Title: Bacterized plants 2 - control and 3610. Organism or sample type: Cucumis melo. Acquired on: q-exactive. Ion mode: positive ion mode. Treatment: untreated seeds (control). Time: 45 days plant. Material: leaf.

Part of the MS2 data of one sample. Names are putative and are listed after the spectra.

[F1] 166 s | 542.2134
strong (>30%): 138.0916 [C8H12NO+] 166.0865 [C9H12NO2+] 327.0972 [C17H15N2O5+] 339.0981 [C18H15N2O5+] 359.1248 [C18H19N2O6+] 464.1811 [C25H26N3O6+ (loss of C2H6O3)] 492.1776 [C26H26N3O7+ (loss of CH6O2)]
medium (5-30%): 96.0809 [C6H10N+] 110.0965 [C7H12N+] 120.0810 [C8H10N+] 136.0760 [C8H10NO+] 179.0555 [C6H11O6+] 281.0919 [C16H13N2O3+] 283.1078 [C16H15N2O3+] 293.0922 [C17H13N2O3+] 295.1082 [C17H15N2O3+] 311.1028 [C17H15N2O4+] 321.0877 [C18H13N2O4+] 341.1136 [C18H17N2O5+] 371.1231 [C19H19N2O6+] 446.1707 [C25H24N3O5+ (loss of C2H8O4)] 524.1999
[F2] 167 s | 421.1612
strong (>30%): 136.0758 [C8H10NO+] 138.0914 [C8H12NO+] 166.0865 [C9H12NO2+] 287.1026 [C15H15N2O4+] 305.1132 [C15H17N2O5+] 357.1086 [C18H17N2O6+ (loss of C2H8O2)]
medium (5-30%): 96.0808 [C6H10N+] 108.0809 [C7H10N+] 110.0966 [C7H12N+] 120.0809 [C8H10N+] 148.0757 [C9H10NO+] 154.0501 [C7H8NO3+] 164.0708 [C9H10NO2+] 241.0975 [C14H13N2O2+] 259.1081 [C14H15N2O3+] 269.0924 [C15H13N2O3+] 277.1187 [C14H17N2O4+] 329.1136 [C17H17N2O5+ (loss of C3H8O3)] 339.0992 [C18H15N2O5+ (loss of C2H10O3)] 371.1265 389.1348 [C19H21N2O7+ (loss of CH4O)]
weak (<5%): 311.1027 [C17H15N2O4+]
[F3] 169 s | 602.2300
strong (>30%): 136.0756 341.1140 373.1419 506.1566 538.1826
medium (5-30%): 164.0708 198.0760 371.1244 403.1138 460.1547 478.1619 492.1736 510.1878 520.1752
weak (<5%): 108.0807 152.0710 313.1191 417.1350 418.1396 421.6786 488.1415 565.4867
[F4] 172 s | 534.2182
strong (>30%): 145.1013 [C11H13+] 173.0963 [C12H13O+] 187.1119 [C13H15O+] 205.1228 [C13H17O2+] 215.1071 [C14H15O2+] 233.1175 [C14H17O3+]
medium (5-30%): 97.0648 [C6H9O+] 105.0700 [C8H9+] 121.0649 [C8H9O+] 125.0600 [C7H9O2+] 133.0650 [C9H9O+] 143.0701 [C7H11O3+] 145.0649 [C10H9O+] 158.0728 159.0808 [C11H11O+] 159.1171 [C12H15+] 161.0964 [C11H13O+] 169.1014 [C13H13+] 197.0963 [C14H13O+] 205.1580 [C14H21O+] 337.1277 [C17H21O7+] 355.1397 [C17H23O8+]
[F5] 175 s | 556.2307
strong (>30%): 138.0915 [C8H12NO+] 166.0865 [C9H12NO2+] 234.0763 [C12H12NO4+] 339.0980 [C18H15N2O5+] 359.1242 [C18H19N2O6+] 464.1820 [C25H26N3O6+ (loss of C3H8O3)] 492.1770 [C26H26N3O7+ (loss of C2H8O2)]
medium (5-30%): 96.0808 [C6H10N+] 110.0966 [C7H12N+] 120.0810 [C8H10N+] 220.0608 [C11H10NO4+] 281.0919 [C16H13N2O3+] 283.1078 [C16H15N2O3+] 293.0923 [C17H13N2O3+] 295.1079 [C17H15N2O3+] 311.1028 [C17H15N2O4+] 321.0872 [C18H13N2O4+] 327.0976 [C17H15N2O5+] 355.1295 [C19H19N2O5+] 371.1242 [C19H19N2O6+] 446.1710 [C25H24N3O5+] 524.2027 [C27H30N3O8+ (loss of CH4O)]

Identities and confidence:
F1 (542.2134): Ion C27H32N3O9+, likely [M+H]+ of C27H31N3O9; structure open.
F2 (421.1612): Ion C20H25N2O8+, likely [M+H]+ of C20H24N2O8; structure open.
F3 (602.2300): No annotation.
F4 (534.2182): Ion C23H36NO13+, likely [M+NH4]+ of C23H32O13; structure open.
F5 (556.2307): Ion C28H34N3O9+, likely [M+H]+ of C28H33N3O9; structure open.
